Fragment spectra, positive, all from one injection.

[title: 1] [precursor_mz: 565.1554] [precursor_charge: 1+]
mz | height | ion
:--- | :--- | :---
325.0694 | 41 | 
349.0703 | 34 | 
379.0814 | 90 | 
391.0814 | 67 | 
397.0929 | 23 | C21H17O8+
409.0916 | 100 | 
427.1035 | 95 | C22H19O9+
433.0917 | 35 | C24H17O8+
481.1114 | 54 | C25H21O10+ (loss of CH8O4)
493.1154 | 21 | C26H21O10+ (loss of H8O4)
499.1225 | 31 | C25H23O11+ (loss of CH6O3)
511.1231 | 89 | C26H23O11+ (loss of 3 H2O)
529.1346 | 46 | C26H25O12+ (loss of 2 H2O)
547.1438 | 22 | 
-> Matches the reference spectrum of Isoschaftoside. Formula C26H28O14, ion [M+H]+, structure O=c1cc(-c2ccc(O)cc2)oc2c(C3OC(CO)C(O)C(O)C3O)c(O)c(C3OCC(O)C(O)C3O)c(O)c12. Ambiguous: Schaftoside (O=c1cc(-c2ccc(O)cc2)oc2c(C3OCC(O)C(O)C3O)c(O)c(C3OC(CO)C(O)C(O)C3O)c(O)c12) fits too. Belongs to Flavonoids. Retention time: 3.5 min.

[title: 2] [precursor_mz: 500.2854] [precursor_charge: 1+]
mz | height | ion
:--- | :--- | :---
70.0658 | 53 | C4H8N+
109.0651 | 9 | C7H9O+
109.1016 | 14 | C8H13+
123.1169 | 7 | C9H15+
130.0863 | 18 | C6H12NO2+
133.1012 | 8 | C10H13+
167.1428 | 7 | C11H19O+
173.1323 | 15 | C13H17+
191.1427 | 13 | C13H19O+
209.1532 | 17 | C13H21O2+
256.1174 | 15 | C12H18NO5+
274.1281 | 49 | C12H20NO6+
292.1390 | 60 | C12H22NO7+
500.2852 | 100 | C25H42NO9+ (precursor)
-> The ion is best explained as C25H42NO9+. Retention time: 3.2 min.

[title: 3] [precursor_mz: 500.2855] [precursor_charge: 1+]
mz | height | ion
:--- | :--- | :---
70.0658 | 55 | C4H8N+
109.0650 | 10 | C7H9O+
109.1013 | 12 | C8H13+
123.1170 | 7 | C9H15+
130.0864 | 23 | C6H12NO2+
133.1011 | 10 | C10H13+
151.1115 | 6 | C10H15O+
173.1321 | 16 | C13H17+
191.1429 | 15 | C13H19O+
209.1540 | 12 | C13H21O2+
256.1178 | 14 | C12H18NO5+
274.1283 | 56 | C12H20NO6+
292.1389 | 67 | C12H22NO7+
500.2851 | 100 | C25H42NO9+ (precursor)
-> Level 4: C25H42NO9+. Retention time: 3.3 min.

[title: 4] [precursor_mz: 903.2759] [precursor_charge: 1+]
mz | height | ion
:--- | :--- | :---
71.0498 | 10 | C4H7O+
83.0496 | 2 | 
85.0289 | 22 | C4H5O2+
91.0394 | 2 | 
111.0442 | 3 | 
127.0390 | 2 | 
129.0547 | 13 | C6H9O3+
145.0495 | 2 | 
147.0653 | 6 | C6H11O4+
163.0597 | 2 | 
287.0548 | 78 | C15H11O6+
303.0497 | 100 | C15H11O7+
433.1129 | 14 | C21H21O10+
449.1077 | 37 | C21H21O11+
-> CC1OC(OCC2OC(Oc3c(-c4ccc(O)cc4)oc4cc(OC5OC(CO)C(O)C(O)C5OC5OC(C)C(O)C(O)C5O)cc(O)c4c3=O)C(O)C(O)C2O)C(O)C(O)C1O or a close isomer (C39H50O24, [M+H]+). Class: Flavonoids. Confidence 0.94. Retention time: 1.9 min.

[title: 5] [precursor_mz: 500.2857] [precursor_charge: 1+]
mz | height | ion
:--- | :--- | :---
70.0658 | 47 | C4H8N+
109.0651 | 7 | C7H9O+
109.1015 | 14 | C8H13+
121.1012 | 6 | C9H13+
123.1168 | 6 | C9H15+
130.0863 | 23 | C6H12NO2+
133.1011 | 8 | C10H13+
173.1322 | 14 | C13H17+
191.1431 | 12 | C13H19O+
209.1526 | 10 | 
256.1177 | 13 | C12H18NO5+
274.1281 | 46 | C12H20NO6+
292.1387 | 56 | C12H22NO7+
500.2854 | 100 | C25H42NO9+ (precursor)
-> Formula only (level 4): ion C25H42NO9+; adduct uncertain. Retention time: 3.2 min.

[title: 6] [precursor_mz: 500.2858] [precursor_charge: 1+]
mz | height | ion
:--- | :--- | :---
70.0658 | 55 | C4H8N+
109.0650 | 8 | C7H9O+
109.1014 | 17 | C8H13+
121.1012 | 7 | C9H13+
128.0706 | 9 | C6H10NO2+
130.0865 | 24 | C6H12NO2+
133.1011 | 11 | C10H13+
173.1323 | 20 | C13H17+
191.1428 | 13 | C13H19O+
209.1532 | 16 | C13H21O2+
256.1180 | 14 | C12H18NO5+
274.1284 | 52 | C12H20NO6+
292.1389 | 66 | C12H22NO7+
500.2856 | 100 | C25H42NO9+ (precursor)
-> Level 4: C25H42NO9+. Retention time: 3.1 min.

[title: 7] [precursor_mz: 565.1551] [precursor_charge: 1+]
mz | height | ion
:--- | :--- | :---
379.0799 | 56 | 
391.0813 | 41 | 
397.0921 | 24 | C21H17O8+
409.0909 | 88 | 
427.1021 | 97 | C22H19O9+
433.0923 | 27 | 
457.1143 | 28 | C23H21O10+
469.1144 | 25 | C24H21O10+ (loss of C2H8O4)
481.1136 | 59 | C25H21O10+ (loss of CH8O4)
493.1138 | 24 | C26H21O10+ (loss of H8O4)
499.1242 | 59 | C25H23O11+ (loss of CH6O3)
511.1236 | 100 | C26H23O11+ (loss of 3 H2O)
529.1337 | 58 | C26H25O12+ (loss of 2 H2O)
547.1432 | 38 | C26H27O13+ (loss of H2O)
-> Putatively Isoschaftoside (C26H28O14, [M+H]+): O=c1cc(-c2ccc(O)cc2)oc2c(C3OC(CO)C(O)C(O)C3O)c(O)c(C3OCC(O)C(O)C3O)c(O)c12 The spectrum does not separate it from Schaftoside (O=c1cc(-c2ccc(O)cc2)oc2c(C3OCC(O)C(O)C3O)c(O)c(C3OC(CO)C(O)C(O)C3O)c(O)c12). Class: Phenylpropanoids and polyketides / Flavonoids. Retention time: 3.5 min.

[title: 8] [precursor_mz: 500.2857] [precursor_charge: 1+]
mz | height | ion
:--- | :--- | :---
70.0658 | 52 | C4H8N+
109.0649 | 8 | C7H9O+
109.1015 | 13 | C8H13+
121.1014 | 7 | C9H13+
130.0864 | 22 | C6H12NO2+
133.1013 | 9 | C10H13+
153.0913 | 7 | C9H13O2+
173.1323 | 18 | C13H17+
191.1434 | 14 | C13H19O+
209.1533 | 14 | C13H21O2+
256.1176 | 15 | C12H18NO5+
274.1285 | 53 | C12H20NO6+
292.1389 | 61 | C12H22NO7+
500.2859 | 100 | C25H42NO9+ (precursor)
-> Level 4: C25H42NO9+. Retention time: 3.1 min.

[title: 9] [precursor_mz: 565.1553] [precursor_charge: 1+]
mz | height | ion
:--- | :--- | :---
325.0703 | 40 | C18H13O6+
349.0710 | 26 | 
379.0817 | 78 | 
391.0806 | 57 | 
397.0919 | 27 | C21H17O8+
409.0913 | 100 | 
427.1027 | 97 | C22H19O9+
433.0918 | 34 | C24H17O8+
451.1042 | 22 | C24H19O9+
481.1130 | 46 | C25H21O10+ (loss of CH8O4)
493.1135 | 35 | C26H21O10+ (loss of H8O4)
499.1231 | 38 | C25H23O11+ (loss of CH6O3)
511.1238 | 77 | C26H23O11+ (loss of 3 H2O)
529.1310 | 41 | 
-> Putatively Isoschaftoside (C26H28O14, [M+H]+): O=c1cc(-c2ccc(O)cc2)oc2c(C3OC(CO)C(O)C(O)C3O)c(O)c(C3OCC(O)C(O)C3O)c(O)c12 Could also be Schaftoside (O=c1cc(-c2ccc(O)cc2)oc2c(C3OCC(O)C(O)C3O)c(O)c(C3OC(CO)C(O)C(O)C3O)c(O)c12). Class: Flavonoids. Retention time: 3.5 min.

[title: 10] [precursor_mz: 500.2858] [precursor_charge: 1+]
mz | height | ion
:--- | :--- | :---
70.0658 | 64 | C4H8N+
109.0651 | 6 | C7H9O+
109.1015 | 13 | C8H13+
123.1171 | 6 | C9H15+
130.0865 | 25 | C6H12NO2+
133.1014 | 11 | C10H13+
153.0910 | 8 | C9H13O2+
173.1328 | 22 | C13H17+
191.1428 | 14 | C13H19O+
209.1538 | 16 | C13H21O2+
256.1175 | 17 | C12H18NO5+
274.1282 | 51 | C12H20NO6+
292.1388 | 66 | C12H22NO7+
500.2854 | 100 | C25H42NO9+ (precursor)
-> Level 4: C25H42NO9+. Retention time: 3.1 min.

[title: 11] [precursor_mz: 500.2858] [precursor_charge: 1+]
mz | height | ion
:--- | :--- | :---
70.0658 | 60 | C4H8N+
109.0651 | 9 | C7H9O+
109.1014 | 16 | C8H13+
121.1014 | 9 | C9H13+
130.0866 | 19 | C6H12NO2+
133.1012 | 12 | C10H13+
137.0600 | 26 | C8H9O2+
173.1325 | 19 | C13H17+
191.1427 | 12 | C13H19O+
209.1540 | 15 | C13H21O2+
256.1171 | 17 | C12H18NO5+
274.1283 | 59 | C12H20NO6+
292.1387 | 66 | C12H22NO7+
500.2856 | 100 | C25H42NO9+ (precursor)
-> The ion is best explained as C25H42NO9+. Retention time: 3.0 min.

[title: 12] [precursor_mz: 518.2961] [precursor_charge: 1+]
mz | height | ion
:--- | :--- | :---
70.0658 | 17 | C4H8N+
83.0858 | 2 | 
121.1010 | 2 | 
128.0704 | 2 | 
130.0862 | 7 | C6H12NO2+
151.1115 | 9 | C10H15O+
167.1427 | 8 | C11H19O+
187.0608 | 2 | 
209.1534 | 23 | C13H21O2+
256.1181 | 6 | C12H18NO5+
274.1282 | 17 | C12H20NO6+
292.1389 | 95 | C12H22NO7+
500.2849 | 19 | C25H42NO9+ (loss of H2O)
518.2960 | 100 | C25H44NO10+ (precursor)
-> Formula C25H43NO10 ([M+H]+), rings plus double bonds: 5. No structure assigned. Retention time: 3.2 min.

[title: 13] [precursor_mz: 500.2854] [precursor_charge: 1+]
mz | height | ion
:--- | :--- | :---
70.0658 | 52 | C4H8N+
109.0652 | 11 | C7H9O+
109.1014 | 15 | C8H13+
121.1013 | 7 | C9H13+
123.1168 | 6 | C9H15+
130.0863 | 21 | C6H12NO2+
133.1013 | 9 | C10H13+
173.1323 | 20 | C13H17+
191.1431 | 14 | C13H19O+
209.1535 | 14 | C13H21O2+
256.1183 | 16 | C12H18NO5+
274.1283 | 45 | C12H20NO6+
292.1389 | 63 | C12H22NO7+
500.2854 | 100 | C25H42NO9+ (precursor)
-> The ion is best explained as C25H42NO9+. May be an in-source fragment of scan 12. Retention time: 3.2 min.

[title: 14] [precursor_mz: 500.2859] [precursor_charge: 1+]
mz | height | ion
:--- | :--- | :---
70.0658 | 54 | C4H8N+
109.0652 | 9 | C7H9O+
109.1016 | 14 | C8H13+
128.0709 | 6 | C6H10NO2+
130.0861 | 19 | C6H12NO2+
133.1010 | 9 | C10H13+
173.1329 | 18 | C13H17+
191.1429 | 11 | C13H19O+
209.1535 | 14 | C13H21O2+
256.1170 | 13 | C12H18NO5+
274.1286 | 50 | C12H20NO6+
292.1388 | 63 | C12H22NO7+
336.7025 | 10 | 
500.2862 | 100 | C25H42NO9+ (precursor)
-> Formula only (level 4): ion C25H42NO9+; adduct uncertain. Retention time: 2.6 min.

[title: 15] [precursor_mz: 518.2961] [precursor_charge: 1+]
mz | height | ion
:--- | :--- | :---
70.0658 | 15 | C4H8N+
127.0393 | 3 | 
130.0863 | 8 | C6H12NO2+
151.1115 | 6 | C10H15O+
167.1424 | 7 | C11H19O+
205.0710 | 3 | 
209.1535 | 22 | C13H21O2+
247.7174 | 2 | 
256.1180 | 5 | C12H18NO5+
274.1281 | 21 | C12H20NO6+
292.1389 | 91 | C12H22NO7+
396.3753 | 3 | 
500.2846 | 22 | C25H42NO9+ (loss of H2O)
518.2961 | 100 | C25H44NO10+ (precursor)
-> Formula C25H43NO10 ([M+H]+), rings plus double bonds: 5. No structure assigned. Retention time: 3.2 min.

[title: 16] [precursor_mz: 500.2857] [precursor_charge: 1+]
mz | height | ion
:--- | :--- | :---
70.0658 | 50 | C4H8N+
109.0653 | 8 | C7H9O+
109.1014 | 14 | C8H13+
121.1014 | 8 | C9H13+
130.0863 | 19 | C6H12NO2+
133.1012 | 10 | C10H13+
151.1118 | 7 | C10H15O+
173.1325 | 18 | C13H17+
191.1430 | 17 | C13H19O+
209.1542 | 13 | C13H21O2+
256.1173 | 13 | C12H18NO5+
274.1285 | 53 | C12H20NO6+
292.1389 | 56 | C12H22NO7+
500.2854 | 100 | C25H42NO9+ (precursor)
-> The ion is best explained as C25H42NO9+. May be an in-source fragment of scan 15. Retention time: 3.1 min.

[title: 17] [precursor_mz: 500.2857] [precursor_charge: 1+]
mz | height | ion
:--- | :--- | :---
70.0658 | 54 | C4H8N+
109.0649 | 9 | C7H9O+
109.1017 | 13 | C8H13+
123.1168 | 7 | C9H15+
130.0863 | 26 | C6H12NO2+
133.1015 | 10 | C10H13+
151.1116 | 8 | C10H15O+
173.1323 | 16 | C13H17+
191.1428 | 14 | C13H19O+
209.1537 | 14 | C13H21O2+
256.1179 | 17 | C12H18NO5+
274.1282 | 55 | C12H20NO6+
292.1389 | 57 | C12H22NO7+
500.2853 | 100 | C25H42NO9+ (precursor)
-> The ion is best explained as C25H42NO9+. Possibly an in-source product of scan 15. Retention time: 3.2 min.

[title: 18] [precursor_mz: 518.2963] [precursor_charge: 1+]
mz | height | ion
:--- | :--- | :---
70.0658 | 16 | C4H8N+
121.1017 | 3 | 
127.0395 | 2 | 
130.0863 | 8 | C6H12NO2+
151.1116 | 7 | C10H15O+
167.1431 | 8 | C11H19O+
173.1312 | 2 | 
205.0715 | 2 | 
209.1534 | 22 | C13H21O2+
256.1172 | 4 | 
274.1280 | 17 | C12H20NO6+
292.1388 | 92 | C12H22NO7+
500.2859 | 21 | C25H42NO9+ (loss of H2O)
518.2959 | 100 | C25H44NO10+ (precursor)
-> Best formula C25H43NO10 as [M+H]+; not identified further. Retention time: 3.2 min.

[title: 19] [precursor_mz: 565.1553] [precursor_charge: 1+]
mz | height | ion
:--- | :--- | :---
325.0702 | 37 | C18H13O6+
349.0731 | 29 | 
379.0802 | 64 | 
391.0813 | 56 | 
397.0925 | 28 | C21H17O8+
409.0915 | 100 | 
427.1028 | 90 | C22H19O9+
433.0926 | 31 | C24H17O8+
457.1062 | 24 | 
481.1125 | 55 | C25H21O10+ (loss of CH8O4)
493.1125 | 24 | C26H21O10+ (loss of H8O4)
499.1234 | 31 | C25H23O11+ (loss of CH6O3)
511.1233 | 82 | C26H23O11+ (loss of 3 H2O)
529.1323 | 31 | C26H25O12+ (loss of 2 H2O)
-> Isoschaftoside, C26H28O14, [M+H]+, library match (level 2). SMILES O=c1cc(-c2ccc(O)cc2)oc2c(C3OC(CO)C(O)C(O)C3O)c(O)c(C3OCC(O)C(O)C3O)c(O)c12 The isomer Schaftoside (O=c1cc(-c2ccc(O)cc2)oc2c(C3OCC(O)C(O)C3O)c(O)c(C3OC(CO)C(O)C(O)C3O)c(O)c12) fits about as well. (Phenylpropanoids and polyketides > Flavonoids). Retention time: 3.5 min.

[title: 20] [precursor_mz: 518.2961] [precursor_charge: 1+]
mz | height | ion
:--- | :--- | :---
70.0658 | 16 | C4H8N+
83.0861 | 2 | 
128.0706 | 2 | 
130.0861 | 6 | C6H12NO2+
151.1119 | 7 | C10H15O+
167.1428 | 10 | C11H19O+
173.1334 | 2 | 
205.0713 | 3 | 
209.1532 | 22 | C13H21O2+
256.1175 | 6 | C12H18NO5+
274.1282 | 21 | C12H20NO6+
292.1389 | 100 | C12H22NO7+
500.2849 | 18 | C25H42NO9+ (loss of H2O)
518.2963 | 97 | C25H44NO10+ (precursor)
-> C25H44NO10+ fits the precursor and fragments; [M+H]+ of C25H43NO10. Structure not assigned. Retention time: 3.2 min.

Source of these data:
Species: Acmispon argophyllus
Acquired on: Orbitrap Fusion
Sample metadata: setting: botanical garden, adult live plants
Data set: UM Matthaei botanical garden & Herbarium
